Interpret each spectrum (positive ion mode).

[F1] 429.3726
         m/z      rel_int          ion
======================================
    411.3620         1000 C29H47O+ (loss of H2O)
    133.1009          200    C10H13+
     95.0856          172     C7H11+
    157.1008          165    C12H13+
    393.3516          164 C29H45+ (loss of 2 H2O)
    109.1013          160     C8H13+
    121.1011          103
    163.1118          103   C11H15O+
    105.0701          102      C8H9+
    159.1164           99    C12H15+
C29H49O2+; most likely C29H48O2 as [M+H]+. No structure assigned. Class: Steroids and steroid derivatives. Retention 7.5 min.
Possible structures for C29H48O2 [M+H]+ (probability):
  6alpha-hydroxystigmast-4-en-3-one, CCC(CCC(C)C1CCC2C3CC(O)C4=CC(=O)CCC4(C)C3CCC12C)C(C)C (0.09)
  CCC(CCC(C)C1CCC2C3C(=O)C=C4CC(O)CCC4(C)C3CCC12C)C(C)C (0.08)
  something else (0.83)

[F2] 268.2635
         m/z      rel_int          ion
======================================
    268.2629         1000 C17H34NO+ (precursor)
     97.1012          485 C7H13+ (loss of C10H21NO)
     83.0856          387 C6H11+ (loss of C11H23NO)
    233.2264          375 C17H29+ (loss of H2O + NH3)
     69.0702          347 C5H9+ (loss of C12H25NO)
    251.2368          294 C17H31O+ (loss of NH3)
     95.0855          260 C7H11+ (loss of C10H23NO)
     57.0703          232      C4H9+
     81.0700          215 C6H9+ (loss of C11H25NO)
    135.1163          208 C10H15+ (loss of C7H19NO)
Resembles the [M+H]+ spectrum of FA 18:1 amide (m/z 282.2791); the precursor differs by -CH2. Likely C17H33NO, observed as [M+H]+. Likely change: one CH2 fewer (demethylated form or lower homolog). The scaffold is a hypothesis. Retention 7.5 min.

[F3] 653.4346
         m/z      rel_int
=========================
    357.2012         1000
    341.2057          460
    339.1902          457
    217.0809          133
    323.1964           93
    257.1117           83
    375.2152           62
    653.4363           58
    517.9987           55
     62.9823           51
Not annotated. Retention 7.6 min.

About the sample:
Source given for the study: environmental samples
Instrument: Q Exactive
Study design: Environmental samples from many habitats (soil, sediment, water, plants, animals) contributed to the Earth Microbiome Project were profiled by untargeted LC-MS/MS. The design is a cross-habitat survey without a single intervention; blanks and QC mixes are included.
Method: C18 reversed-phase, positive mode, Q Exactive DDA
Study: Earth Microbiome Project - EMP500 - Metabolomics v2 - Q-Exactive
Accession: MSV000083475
